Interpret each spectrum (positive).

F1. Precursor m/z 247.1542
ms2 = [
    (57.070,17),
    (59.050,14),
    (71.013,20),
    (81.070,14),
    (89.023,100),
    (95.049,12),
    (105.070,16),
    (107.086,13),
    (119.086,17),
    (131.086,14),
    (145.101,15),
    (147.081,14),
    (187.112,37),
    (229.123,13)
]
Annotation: Ion C12H23O5+, likely [M+H]+ of C12H22O5; structure open. (p = 0.97). Elutes at 261 s.
Peak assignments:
  147.081 C10H11O+ (loss of C2H12O4)
  145.101 C11H13+ (loss of CH10O5)
  131.086 C10H11+ (loss of C2H12O5)
  119.086 C9H11+ (loss of C3H12O5)
  107.086 C8H11+ (loss of C4H12O5)
  105.070 C8H9+ (loss of C4H14O5)
  95.049 C6H7O+ (loss of C6H16O4)
  89.023 C3H5O3+ (loss of C9H18O2)
  81.070 C6H9+ (loss of C6H14O5)
  71.013 C3H3O2+ (loss of C9H20O3)
  59.050 C3H7O+ (loss of C9H16O4)
  57.070 C4H9+ (loss of C8H14O5)
Structure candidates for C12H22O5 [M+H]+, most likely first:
  dibutyl (s)-malate, CCCCOC(=O)CC(O)C(=O)OCCCC (23%)
  not listed (77%)

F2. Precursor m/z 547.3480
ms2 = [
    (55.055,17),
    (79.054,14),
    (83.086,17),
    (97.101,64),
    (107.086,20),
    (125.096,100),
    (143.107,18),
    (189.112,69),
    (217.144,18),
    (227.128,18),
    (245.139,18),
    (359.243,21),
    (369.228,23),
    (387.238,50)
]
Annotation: Ion C28H51O10+, likely [M+H]+ of C28H50O10; structure open. (p = 0.83). Elutes at 274 s.
Peak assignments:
  387.238 C20H35O7+ (loss of C8H16O3)
  369.228 C20H33O6+ (loss of C8H18O4)
  359.243 C19H35O6+ (loss of C9H16O4)
  245.139 C12H21O5+
  227.128 C12H19O4+
  217.144 C11H21O4+
  189.112 C9H17O4+
  143.107 C8H15O2+
  125.096 C8H13O+
  107.086 C8H11+
  97.101 C7H13+
  83.086 C6H11+
  79.054 C6H7+
  55.055 C4H7+

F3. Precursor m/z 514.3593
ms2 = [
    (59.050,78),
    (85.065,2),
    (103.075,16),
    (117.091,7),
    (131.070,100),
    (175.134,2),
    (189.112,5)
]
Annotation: Ion C24H52NO10+, likely [M+NH4]+ of C24H48O10; structure open. (p = 0.98). Elutes at 241 s.
Peak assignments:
  189.112 C9H17O4+
  131.070 C6H11O3+
  117.091 C6H13O2+
  103.075 C5H11O2+
  59.050 C3H7O+
Structure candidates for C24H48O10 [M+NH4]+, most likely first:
  CC(O)COC(C)COC(C)COC(C)COC(C)COC(C)COC(C)COC(C)C(=O)O (in silico) (16%)
  CC(O)COC(C)COC(C)COC(C)C(=O)OC(C)COC(C)COC(C)COC(C)CO (8%)
  CC(O)COC(C)COC(C)COC(C)COC(C)COC(C)COC(C)COCCC(=O)O (4%)
  not listed (72%)

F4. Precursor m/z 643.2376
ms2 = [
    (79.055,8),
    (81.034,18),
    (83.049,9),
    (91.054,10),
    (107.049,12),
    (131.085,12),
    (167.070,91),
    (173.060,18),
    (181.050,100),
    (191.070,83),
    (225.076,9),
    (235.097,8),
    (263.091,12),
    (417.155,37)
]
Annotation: Ion C33H39O13+, likely [M+H]+ of C33H38O13; structure open. Class: Furanoid lignans. (p = 0.87). Elutes at 225 s.
Peak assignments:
  417.155 C22H25O8+
  263.091 C14H15O5+
  235.097 C13H15O4+
  225.076 C11H13O5+
  191.070 C11H11O3+
  181.050 C9H9O4+
  173.060 C11H9O2+
  167.070 C9H11O3+
  131.085 C10H11+
  107.049 C7H7O+
  91.054 C7H7+
  83.049 C5H7O+
  81.034 C5H5O+
  79.055 C6H7+

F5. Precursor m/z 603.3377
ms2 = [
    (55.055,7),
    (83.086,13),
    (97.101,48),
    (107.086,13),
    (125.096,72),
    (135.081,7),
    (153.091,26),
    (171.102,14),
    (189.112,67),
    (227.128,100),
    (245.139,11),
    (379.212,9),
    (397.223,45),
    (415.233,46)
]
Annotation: Composition C30H51O12+; not identified further. (p = 0.97). Elutes at 283 s.
Peak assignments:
  415.233 C21H35O8+ (loss of C9H16O4)
  397.223 C21H33O7+
  379.212 C21H31O6+
  245.139 C12H21O5+
  227.128 C12H19O4+
  189.112 C9H17O4+
  171.102 C9H15O3+
  153.091 C9H13O2+
  135.081 C9H11O+
  125.096 C8H13O+
  107.086 C8H11+
  97.101 C7H13+
  83.086 C6H11+
  55.055 C4H7+

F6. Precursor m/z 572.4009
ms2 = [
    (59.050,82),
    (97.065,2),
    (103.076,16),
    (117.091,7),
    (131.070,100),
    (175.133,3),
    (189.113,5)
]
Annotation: Ion C27H58NO11+, likely [M+NH4]+ of C27H54O11; structure open. (p = 0.99). Elutes at 256 s.
Peak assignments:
  189.113 C9H17O4+
  131.070 C6H11O3+
  117.091 C6H13O2+
  103.076 C5H11O2+
  59.050 C3H7O+
Structure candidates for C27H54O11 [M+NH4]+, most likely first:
  CC(O)COC(C)COC(C)COC(C)COC(C)COC(C)COC(C)COC(C)COC(C)C(=O)O (in silico) (10%)
  CC(O)COC(C)COC(C)COC(C)C(=O)OC(C)COC(C)COC(C)COC(C)COC(C)CO (8%)
  CC(O)COC(C)COC(C)COC(C)COC(C)COC(C)COC(C)COC(C)COCCC(=O)O (7%)
  not listed (75%)

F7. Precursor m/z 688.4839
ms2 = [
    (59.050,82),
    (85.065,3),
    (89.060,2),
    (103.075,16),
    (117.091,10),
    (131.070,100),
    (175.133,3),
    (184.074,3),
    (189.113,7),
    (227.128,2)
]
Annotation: Ion C33H70NO13+, likely [M+NH4]+ of C33H66O13; structure open. Class: Organooxygen compounds. (p = 0.96). Elutes at 284 s.
Peak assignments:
  189.113 C9H17O4+
  131.070 C6H11O3+
  117.091 C6H13O2+
  103.075 C5H11O2+
  59.050 C3H7O+
Structure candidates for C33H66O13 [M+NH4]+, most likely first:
  CC(O)COC(C)COC(C)COC(C)COC(C)COC(C)COC(C)COC(C)COC(C)COC(C)COC(C)C(=O)O (in silico) (10%)
  CC(O)COC(C)COC(C)COC(C)COC(C)COC(C)COC(C)COC(C)COC(C)COC(C)COCCC(=O)O (8%)
  not listed (82%)

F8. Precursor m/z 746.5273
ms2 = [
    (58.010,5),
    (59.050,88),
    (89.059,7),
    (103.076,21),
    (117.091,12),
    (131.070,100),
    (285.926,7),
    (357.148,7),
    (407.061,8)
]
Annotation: Ion C36H76NO14+, likely [M+NH4]+ of C36H72O14; structure open. Class: Organooxygen compounds. (p = 0.93). Elutes at 299 s.
Peak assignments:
  131.070 C6H11O3+
  117.091 C6H13O2+
  103.076 C5H11O2+
  89.059 C4H9O2+
  59.050 C3H7O+
Structure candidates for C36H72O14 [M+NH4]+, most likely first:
  CC(O)COC(C)COC(C)COC(C)COC(C)COC(C)COC(C)COC(C)COC(C)COC(C)COC(C)COCCC(=O)O (16%)
  not listed (84%)

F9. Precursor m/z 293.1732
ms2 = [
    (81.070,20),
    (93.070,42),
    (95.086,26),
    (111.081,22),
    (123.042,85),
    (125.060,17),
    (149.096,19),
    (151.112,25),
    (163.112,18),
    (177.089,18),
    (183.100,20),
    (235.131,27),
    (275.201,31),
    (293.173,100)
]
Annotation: Composition C15H26NaO4+; not identified further. Possibly formed in the source. (p = 0.93). Elutes at 238 s.
Peak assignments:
  293.173 precursor
  235.131 C12H20NaO3+ (loss of C3H6O)
  183.100 C8H16NaO3+ (loss of C7H10O)
  177.089 C9H14NaO2+ (loss of C6H12O2)
  163.112 C11H15O+ (loss of C4H11NaO3)
  151.112 C10H15O+ (loss of C5H11NaO3)
  149.096 C10H13O+ (loss of C5H13NaO3)
  125.060 C7H9O2+ (loss of C8H17NaO2)
  123.042 C5H8NaO2+ (loss of C10H18O2)
  111.081 C7H11O+ (loss of C8H15NaO3)
  95.086 C7H11+ (loss of C8H15NaO4)
  93.070 C7H9+
  81.070 C6H9+

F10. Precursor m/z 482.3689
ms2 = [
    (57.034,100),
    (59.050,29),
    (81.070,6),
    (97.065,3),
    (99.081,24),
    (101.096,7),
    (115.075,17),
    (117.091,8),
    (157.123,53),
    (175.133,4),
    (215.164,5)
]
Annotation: Ion C24H52NO8+, likely [M+NH4]+ of C24H48O8; structure open. Class: Organooxygen compounds. (p = 0.88). Elutes at 287 s.
Peak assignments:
  215.164 C12H23O3+
  157.123 C9H17O2+
  117.091 C6H13O2+
  115.075 C6H11O2+
  101.096 C6H13O+
  99.081 C6H11O+
  81.070 C6H9+
  59.050 C3H7O+
  57.034 C3H5O+
Structure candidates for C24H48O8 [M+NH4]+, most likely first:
  C=CCOCC(C)OCC(C)OCC(C)OCC(C)OCC(C)OCC(C)OCC(C)O (in silico) (22%)
  not listed (78%)

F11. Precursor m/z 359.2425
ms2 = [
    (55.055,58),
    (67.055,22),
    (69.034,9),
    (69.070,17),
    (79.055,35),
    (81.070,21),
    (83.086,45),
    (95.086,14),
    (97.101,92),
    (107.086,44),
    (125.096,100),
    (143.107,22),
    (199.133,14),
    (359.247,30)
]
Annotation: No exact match. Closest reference: Bonactin, CCC(O)CC1CCC(C(C)C(=O)OC(C)CC2CCC(C(C)C(=O)O)O2)O1 ([M+H]+ 401.2534), shifted by -42.0106 (-C2H2O). That gives C19H34O6 ([M+H]+). The formula is firmer than the structure. Elutes at 223 s.
Peak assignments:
  359.247 precursor
  199.133 C11H19O3+ (loss of C8H16O3)
  143.107 C8H15O2+
  125.096 C8H13O+
  107.086 C8H11+
  97.101 C7H13+
  95.086 C7H11+
  83.086 C6H11+
  81.070 C6H9+
  79.055 C6H7+
  69.070 C5H9+
  69.034 C4H5O+
  67.055 C5H7+
  55.055 C4H7+

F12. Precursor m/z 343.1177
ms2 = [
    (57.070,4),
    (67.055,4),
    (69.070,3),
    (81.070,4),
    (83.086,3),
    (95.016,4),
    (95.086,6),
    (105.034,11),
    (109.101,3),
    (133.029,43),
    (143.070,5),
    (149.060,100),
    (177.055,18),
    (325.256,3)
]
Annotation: Composition C19H19O6+; not identified further. Class: Benzene and substituted derivatives. (p = 0.99). Elutes at 278 s.
Peak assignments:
  177.055 C10H9O3+ (loss of C9H10O3)
  149.060 C9H9O2+ (loss of C10H10O4)
  143.070 C7H11O3+
  133.029 C8H5O2+
  105.034 C7H5O+
  95.086 C7H11+
  57.070 C4H9+

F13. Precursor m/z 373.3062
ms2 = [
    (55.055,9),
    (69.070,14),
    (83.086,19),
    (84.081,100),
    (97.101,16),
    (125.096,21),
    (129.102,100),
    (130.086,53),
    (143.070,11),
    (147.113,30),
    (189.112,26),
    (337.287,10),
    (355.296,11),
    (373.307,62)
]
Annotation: Ion C20H41N2O4+, likely [M+H]+ of C20H40N2O4; structure open. Class: Carboxylic acids and derivatives. (p = 0.97). Elutes at 257 s.
Peak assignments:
  373.307 precursor
  355.296 C20H39N2O3+ (loss of H2O)
  189.112 C9H17O4+ (loss of C11H24N2)
  147.113 C6H15N2O2+
  143.070 C7H11O3+
  130.086 C6H12NO2+
  129.102 C6H13N2O+
  125.096 C8H13O+
  97.101 C7H13+
  84.081 C5H10N+
  83.086 C6H11+
  69.070 C5H9+
  55.055 C4H7+
Structure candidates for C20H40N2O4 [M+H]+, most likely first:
  3-hydroxytetradecanoyl lysine, CCCCCCCCCCCC(O)CC(=O)NC(CCCCN)C(=O)O (in silico) (12%)
  not listed (88%)

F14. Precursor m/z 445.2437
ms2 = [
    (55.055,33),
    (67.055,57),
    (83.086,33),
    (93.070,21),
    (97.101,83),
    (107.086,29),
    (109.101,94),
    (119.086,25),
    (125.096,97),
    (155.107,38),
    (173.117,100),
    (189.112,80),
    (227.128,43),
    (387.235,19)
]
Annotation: Tentative composition C22H37O9+. (p = 0.88). Elutes at 226 s.
Peak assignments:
  227.128 C12H19O4+
  189.112 C9H17O4+
  173.117 C9H17O3+
  155.107 C9H15O2+
  125.096 C8H13O+
  119.086 C9H11+
  109.101 C8H13+
  107.086 C8H11+
  97.101 C7H13+
  93.070 C7H9+
  83.086 C6H11+
  67.055 C5H7+
  55.055 C4H7+

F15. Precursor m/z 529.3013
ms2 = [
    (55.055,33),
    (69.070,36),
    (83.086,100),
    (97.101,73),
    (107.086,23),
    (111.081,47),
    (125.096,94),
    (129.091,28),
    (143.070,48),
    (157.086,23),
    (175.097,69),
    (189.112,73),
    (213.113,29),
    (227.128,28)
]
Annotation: Tentative composition C27H45O10+. This ion alone may not settle the call. (p = 0.83). Elutes at 260 s.
Peak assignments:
  227.128 C12H19O4+
  213.113 C11H17O4+
  189.112 C9H17O4+
  175.097 C8H15O4+
  157.086 C8H13O3+
  143.070 C7H11O3+
  129.091 C7H13O2+
  125.096 C8H13O+
  111.081 C7H11O+
  107.086 C8H11+
  97.101 C7H13+
  83.086 C6H11+
  69.070 C5H9+
  55.055 C4H7+

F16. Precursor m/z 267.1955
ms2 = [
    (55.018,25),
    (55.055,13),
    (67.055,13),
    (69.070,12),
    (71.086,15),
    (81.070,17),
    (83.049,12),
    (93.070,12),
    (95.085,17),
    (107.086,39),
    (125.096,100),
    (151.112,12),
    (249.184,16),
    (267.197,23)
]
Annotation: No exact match. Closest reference: FA 18:3;O2 ([M+H-H2O]+ 293.2111), shifted by -26.0157 (-C2H2). That gives C16H27O3+. The link is tentative. Elutes at 281 s.
Peak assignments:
  267.197 precursor
  249.184 C16H25O2+ (loss of H2O)
  151.112 C10H15O+ (loss of C6H12O2)
  125.096 C8H13O+ (loss of C8H14O2)
  107.086 C8H11+ (loss of C8H16O3)
  95.085 C7H11+ (loss of C9H16O3)
  93.070 C7H9+ (loss of C9H18O3)
  83.049 C5H7O+ (loss of C11H20O2)
  81.070 C6H9+ (loss of C10H18O3)
  71.086 C5H11+ (loss of C11H16O3)
  69.070 C5H9+ (loss of C11H18O3)
  67.055 C5H7+
  55.055 C4H7+
  55.018 C3H3O+

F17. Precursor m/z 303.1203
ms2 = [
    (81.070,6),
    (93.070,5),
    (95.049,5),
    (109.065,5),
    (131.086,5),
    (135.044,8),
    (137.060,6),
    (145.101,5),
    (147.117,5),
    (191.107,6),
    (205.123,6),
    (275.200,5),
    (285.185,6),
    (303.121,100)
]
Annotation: Ion C15H20NaO5+, likely [M+Na]+ of C15H20O5; structure open. (p = 0.93). Elutes at 277 s.
Peak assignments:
  303.121 precursor
  205.123 C13H17O2+ (loss of C2H3NaO3)
  191.107 C12H15O2+ (loss of C3H5NaO3)
  147.117 C11H15+ (loss of C4H5NaO5)
  145.101 C11H13+ (loss of C4H7NaO5)
  137.060 C8H9O2+ (loss of C7H11NaO3)
  135.044 C8H7O2+ (loss of C7H13NaO3)
  131.086 C10H11+ (loss of C5H9NaO5)
  109.065 C7H9O+ (loss of C8H11NaO4)
  95.049 C6H7O+
  93.070 C7H9+
  81.070 C6H9+

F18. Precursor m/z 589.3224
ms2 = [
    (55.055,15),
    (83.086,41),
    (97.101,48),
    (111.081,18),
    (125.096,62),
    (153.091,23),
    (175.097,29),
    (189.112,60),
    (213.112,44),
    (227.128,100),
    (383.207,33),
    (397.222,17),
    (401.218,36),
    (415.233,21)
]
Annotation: Composition C29H49O12+; not identified further. Class: Glycerolipids. (p = 1.00). Elutes at 274 s.
Peak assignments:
  415.233 C21H35O8+ (loss of C8H14O4)
  401.218 C20H33O8+ (loss of C9H16O4)
  397.222 C21H33O7+ (loss of C8H16O5)
  383.207 C20H31O7+
  227.128 C12H19O4+
  213.112 C11H17O4+
  189.112 C9H17O4+
  175.097 C8H15O4+
  153.091 C9H13O2+
  125.096 C8H13O+
  111.081 C7H11O+
  97.101 C7H13+
  83.086 C6H11+
  55.055 C4H7+

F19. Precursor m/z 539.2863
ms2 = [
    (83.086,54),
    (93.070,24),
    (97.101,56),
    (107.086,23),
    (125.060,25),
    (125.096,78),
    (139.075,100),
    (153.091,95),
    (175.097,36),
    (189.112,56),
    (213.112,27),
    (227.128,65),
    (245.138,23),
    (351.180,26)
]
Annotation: Composition C28H43O10+; not identified further. (p = 0.93). Elutes at 265 s.
Peak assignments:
  351.180 C19H27O6+ (loss of C9H16O4)
  245.138 C12H21O5+
  227.128 C12H19O4+
  213.112 C11H17O4+
  189.112 C9H17O4+
  175.097 C8H15O4+
  153.091 C9H13O2+
  139.075 C8H11O2+
  125.096 C8H13O+
  125.060 C7H9O2+
  107.086 C8H11+
  97.101 C7H13+
  93.070 C7H9+
  83.086 C6H11+

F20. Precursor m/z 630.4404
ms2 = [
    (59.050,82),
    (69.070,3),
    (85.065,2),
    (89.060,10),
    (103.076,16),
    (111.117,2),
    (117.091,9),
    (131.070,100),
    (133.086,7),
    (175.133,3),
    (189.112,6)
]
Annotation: Ion C30H64NO12+, likely [M+NH4]+ of C30H60O12; structure open. (p = 0.94). Elutes at 270 s.
Peak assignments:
  189.112 C9H17O4+
  133.086 C6H13O3+
  131.070 C6H11O3+
  117.091 C6H13O2+
  103.076 C5H11O2+
  89.060 C4H9O2+
  59.050 C3H7O+
Structure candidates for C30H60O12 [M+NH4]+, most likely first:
  CC(O)COC(C)COC(C)COC(C)COC(C)COC(C)COC(C)COC(C)COC(C)COC(C)C(=O)O (in silico) (11%)
  CC(O)COC(C)COC(C)COC(C)COC(C)COC(C)COC(C)COC(C)COC(C)COCCC(=O)O (4%)
  not listed (85%)

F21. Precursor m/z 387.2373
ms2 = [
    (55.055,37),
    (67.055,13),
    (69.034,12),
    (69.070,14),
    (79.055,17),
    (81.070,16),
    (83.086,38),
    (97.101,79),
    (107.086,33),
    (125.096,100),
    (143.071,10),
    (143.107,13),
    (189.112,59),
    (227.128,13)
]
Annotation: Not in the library, but it fragments like Dibutyl nonanedioate (CCCCOC(=O)CCCCCCCC(=O)OCCCC) offset by +86.0004 = +C3H2O3. Formula C20H34O7, [M+H]+. The link is tentative. Elutes at 275 s.
Peak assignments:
  143.107 C8H15O2+
  143.071 C7H11O3+
  125.096 C8H13O+
  107.086 C8H11+
  97.101 C7H13+
  83.086 C6H11+
  81.070 C6H9+
  79.055 C6H7+
  69.070 C5H9+
  69.034 C4H5O+
  67.055 C5H7+
  55.055 C4H7+

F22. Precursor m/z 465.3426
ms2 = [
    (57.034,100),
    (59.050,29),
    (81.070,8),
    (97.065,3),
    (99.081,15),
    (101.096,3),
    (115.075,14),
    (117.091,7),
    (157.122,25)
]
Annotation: Composition C24H49O8+; not identified further. Class: Organooxygen compounds. (p = 0.99). Elutes at 286 s.
Peak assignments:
  157.122 C9H17O2+
  117.091 C6H13O2+
  115.075 C6H11O2+
  99.081 C6H11O+
  81.070 C6H9+
  59.050 C3H7O+
  57.034 C3H5O+

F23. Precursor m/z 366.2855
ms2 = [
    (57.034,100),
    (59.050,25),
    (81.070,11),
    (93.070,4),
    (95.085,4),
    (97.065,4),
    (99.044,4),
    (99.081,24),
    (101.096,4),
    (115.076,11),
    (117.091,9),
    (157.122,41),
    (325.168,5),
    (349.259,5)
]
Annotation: Ion C18H40NO6+, likely [M+NH4]+ of C18H36O6; structure open. (p = 0.98). Elutes at 250 s.
Peak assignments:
  349.259 C18H37O6+ (loss of NH3)
  157.122 C9H17O2+
  117.091 C6H13O2+
  115.076 C6H11O2+
  101.096 C6H13O+
  99.081 C6H11O+
  81.070 C6H9+
  59.050 C3H7O+
  57.034 C3H5O+
Structure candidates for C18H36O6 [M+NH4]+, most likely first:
  C=CCOCC(C)OCC(C)OCC(C)OCC(C)OCC(C)O (38%)
  C=CCOC(C)COC(C)COC(C)COC(C)COC(C)CO (17%)
  CC1COC(C)COC(C)COC(C)COC(C)COC(C)CO1 (16%)
  not listed (29%)

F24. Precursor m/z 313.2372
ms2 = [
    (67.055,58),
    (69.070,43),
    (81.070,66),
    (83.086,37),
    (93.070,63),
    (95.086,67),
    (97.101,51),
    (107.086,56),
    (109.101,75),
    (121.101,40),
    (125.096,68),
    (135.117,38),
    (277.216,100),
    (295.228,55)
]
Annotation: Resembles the [M+H]+ spectrum of FA 18:2;O (m/z 297.2424); the precursor differs by +O. That gives C18H32O4 ([M+H]+). Suggests an extra oxygen (hydroxylated or oxidized form). The scaffold is a hypothesis. Elutes at 230 s.
Peak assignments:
  277.216 C18H29O2+ (loss of 2 H2O)
  135.117 C10H15+ (loss of C8H18O4)
  125.096 C8H13O+ (loss of C10H20O3)
  121.101 C9H13+ (loss of C9H20O4)
  109.101 C8H13+
  107.086 C8H11+
  97.101 C7H13+
  95.086 C7H11+
  93.070 C7H9+
  83.086 C6H11+
  81.070 C6H9+
  69.070 C5H9+
  67.055 C5H7+

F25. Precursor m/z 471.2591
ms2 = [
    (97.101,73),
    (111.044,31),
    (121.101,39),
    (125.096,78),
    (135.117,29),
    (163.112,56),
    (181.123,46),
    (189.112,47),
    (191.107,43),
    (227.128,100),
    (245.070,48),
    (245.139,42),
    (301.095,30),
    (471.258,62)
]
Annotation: Composition C24H39O9+; not identified further. (p = 0.96). Elutes at 241 s.
Peak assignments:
  471.258 precursor
  245.139 C12H21O5+
  227.128 C12H19O4+
  191.107 C12H15O2+
  189.112 C9H17O4+
  181.123 C11H17O2+
  163.112 C11H15O+
  135.117 C10H15+
  125.096 C8H13O+
  121.101 C9H13+
  111.044 C6H7O2+
  97.101 C7H13+

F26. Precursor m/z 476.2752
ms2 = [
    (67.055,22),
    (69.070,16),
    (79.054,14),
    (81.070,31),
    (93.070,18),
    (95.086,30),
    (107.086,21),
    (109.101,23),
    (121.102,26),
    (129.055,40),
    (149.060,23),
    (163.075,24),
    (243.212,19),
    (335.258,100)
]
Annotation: Composition C23H43NO7P+; not identified further. Class: Glycerophospholipids. (p = 1.00). Elutes at 291 s.
Peak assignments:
  335.258 C21H35O3+ (loss of C2H8NO4P)
  243.212 C18H27+
  163.075 C10H11O2+
  149.060 C9H9O2+
  129.055 C6H9O3+
  121.102 C9H13+
  109.101 C8H13+
  107.086 C8H11+
  95.086 C7H11+
  93.070 C7H9+
  81.070 C6H9+
  79.054 C6H7+
  69.070 C5H9+
  67.055 C5H7+

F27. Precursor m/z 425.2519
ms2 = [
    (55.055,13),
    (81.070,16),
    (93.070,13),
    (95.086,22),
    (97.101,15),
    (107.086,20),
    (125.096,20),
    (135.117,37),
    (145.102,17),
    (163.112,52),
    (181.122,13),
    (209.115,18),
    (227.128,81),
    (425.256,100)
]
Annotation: Ion C23H37O7+, likely [M+H]+ of C23H36O7; structure open. (p = 0.75). Elutes at 250 s.
Peak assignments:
  425.256 precursor
  227.128 C12H19O4+ (loss of C11H18O3)
  181.122 C11H17O2+
  163.112 C11H15O+
  145.102 C11H13+
  135.117 C10H15+
  125.096 C8H13O+
  107.086 C8H11+
  97.101 C7H13+
  95.086 C7H11+
  93.070 C7H9+
  81.070 C6H9+
  55.055 C4H7+

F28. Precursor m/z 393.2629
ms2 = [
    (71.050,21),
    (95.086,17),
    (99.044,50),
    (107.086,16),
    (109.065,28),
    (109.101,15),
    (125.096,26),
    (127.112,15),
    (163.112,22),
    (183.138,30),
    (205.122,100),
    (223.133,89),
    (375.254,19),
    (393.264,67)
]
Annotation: Tentative composition C23H37O5+. (p = 0.72). Elutes at 266 s.
Peak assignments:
  393.264 precursor
  375.254 C23H35O4+ (loss of H2O)
  223.133 C13H19O3+ (loss of C10H18O2)
  205.122 C13H17O2+ (loss of C10H20O3)
  183.138 C11H19O2+
  163.112 C11H15O+
  127.112 C8H15O+
  125.096 C8H13O+
  109.101 C8H13+
  109.065 C7H9O+
  107.086 C8H11+
  99.044 C5H7O2+
  95.086 C7H11+
  71.050 C4H7O+

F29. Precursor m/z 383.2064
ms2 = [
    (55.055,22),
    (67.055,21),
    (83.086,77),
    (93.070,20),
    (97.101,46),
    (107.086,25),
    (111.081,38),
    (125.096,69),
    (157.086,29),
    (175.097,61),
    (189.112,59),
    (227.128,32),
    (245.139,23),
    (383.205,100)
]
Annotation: Tentative composition C20H31O7+. This ion alone may not settle the call. (p = 0.62). Elutes at 225 s.
Peak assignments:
  383.205 precursor
  245.139 C12H21O5+ (loss of C8H10O2)
  227.128 C12H19O4+ (loss of C8H12O3)
  189.112 C9H17O4+ (loss of C11H14O3)
  175.097 C8H15O4+
  157.086 C8H13O3+
  125.096 C8H13O+
  111.081 C7H11O+
  107.086 C8H11+
  97.101 C7H13+
  93.070 C7H9+
  83.086 C6H11+
  67.055 C5H7+
  55.055 C4H7+

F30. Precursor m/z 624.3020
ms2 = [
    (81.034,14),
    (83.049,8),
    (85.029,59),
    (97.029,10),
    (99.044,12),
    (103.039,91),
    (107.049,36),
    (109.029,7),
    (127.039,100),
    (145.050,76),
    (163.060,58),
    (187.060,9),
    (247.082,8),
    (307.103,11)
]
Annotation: Ion C31H46NO12+, likely [M+NH4]+ of C31H42O12; structure open. Class: Saccharolipids. (p = 0.95). Elutes at 215 s.
Peak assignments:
  307.103 C12H19O9+
  247.082 C10H15O7+
  187.060 C8H11O5+
  163.060 C6H11O5+
  145.050 C6H9O4+
  127.039 C6H7O3+
  109.029 C6H5O2+
  107.049 C7H7O+
  103.039 C4H7O3+
  99.044 C5H7O2+
  97.029 C5H5O2+
  85.029 C4H5O2+
  83.049 C5H7O+
  81.034 C5H5O+
Structure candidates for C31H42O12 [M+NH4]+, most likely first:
  CC(O)(CC(=O)O)CC(=O)OCC1OC(OC(CCCCc2ccc(O)cc2)CCc2ccc(O)cc2)C(O)C(O)C1O (in silico) (15%)
  not listed (85%)

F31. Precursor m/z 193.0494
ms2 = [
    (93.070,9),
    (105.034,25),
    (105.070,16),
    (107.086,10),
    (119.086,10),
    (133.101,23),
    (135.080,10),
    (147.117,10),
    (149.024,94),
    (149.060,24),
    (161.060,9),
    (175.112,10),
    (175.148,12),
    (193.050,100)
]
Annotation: Composition C10H9O4+; not identified further. (p = 0.98). Elutes at 255 s.
Peak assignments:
  193.050 precursor
  149.060 C9H9O2+ (loss of CO2)
  149.024 C8H5O3+ (loss of C2H4O)
  105.070 C8H9+ (loss of C2O4)
  105.034 C7H5O+ (loss of C3H4O3)
  93.070 C7H9+ (loss of C3O4)
Structure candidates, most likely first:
  4-[(2-hydroxyethoxy)carbonyl]benzoic acid, O=C(O)c1ccc(C(=O)OCCO)cc1 as [M+H-H2O]+ (14%)
  3,6-dioxabicyclo[6.2.2]dodeca-1(10),8,11-triene-2,7-dione, O=C1OCCOC(=O)c2ccc1cc2 as [M+H]+ (7%)
  not listed (79%)

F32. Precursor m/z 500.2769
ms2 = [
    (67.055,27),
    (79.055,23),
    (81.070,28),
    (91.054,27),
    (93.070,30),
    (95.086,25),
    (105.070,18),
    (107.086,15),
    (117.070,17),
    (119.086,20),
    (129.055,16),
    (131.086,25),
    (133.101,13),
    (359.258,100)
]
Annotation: Lipid: LPE 20:5 (C25H42NO7P, [M+H]+). Elutes at 288 s.
Peak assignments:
  359.258 C23H35O3+ (loss of C2H8NO4P)
  133.101 C10H13+
  131.086 C10H11+
  129.055 C6H9O3+
  119.086 C9H11+
  117.070 C9H9+
  107.086 C8H11+
  105.070 C8H9+
  95.086 C7H11+
  93.070 C7H9+
  91.054 C7H7+
  81.070 C6H9+
  79.055 C6H7+
  67.055 C5H7+

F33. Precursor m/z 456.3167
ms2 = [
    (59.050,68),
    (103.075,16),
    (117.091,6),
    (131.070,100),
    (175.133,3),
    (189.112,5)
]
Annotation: Ion C21H46NO9+, likely [M+NH4]+ of C21H42O9; structure open. Class: Organooxygen compounds. (p = 0.99). Elutes at 224 s.
Peak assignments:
  189.112 C9H17O4+
  131.070 C6H11O3+
  117.091 C6H13O2+
  103.075 C5H11O2+
  59.050 C3H7O+
Structure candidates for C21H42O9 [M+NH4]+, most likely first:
  CC(O)COC(C)COC(C)COC(C)COC(C)COC(C)COC(C)C(=O)O (in silico) (15%)
  CC(O)COC(C)COC(C)COC(C)COC(C)COC(C)COCCC(=O)O (5%)
  not listed (80%)

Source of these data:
Organism or sample type: Homo sapiens
Instrument: Q Exactive
Clinical group: Staphylococcus aureus device infection
Material: saliva swab
Extract: methanol-water (4:1)
Treatment: bacteriophage therapy with antibiotics
Method: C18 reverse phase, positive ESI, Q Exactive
Time: day 1
Data set: Bacteriophage
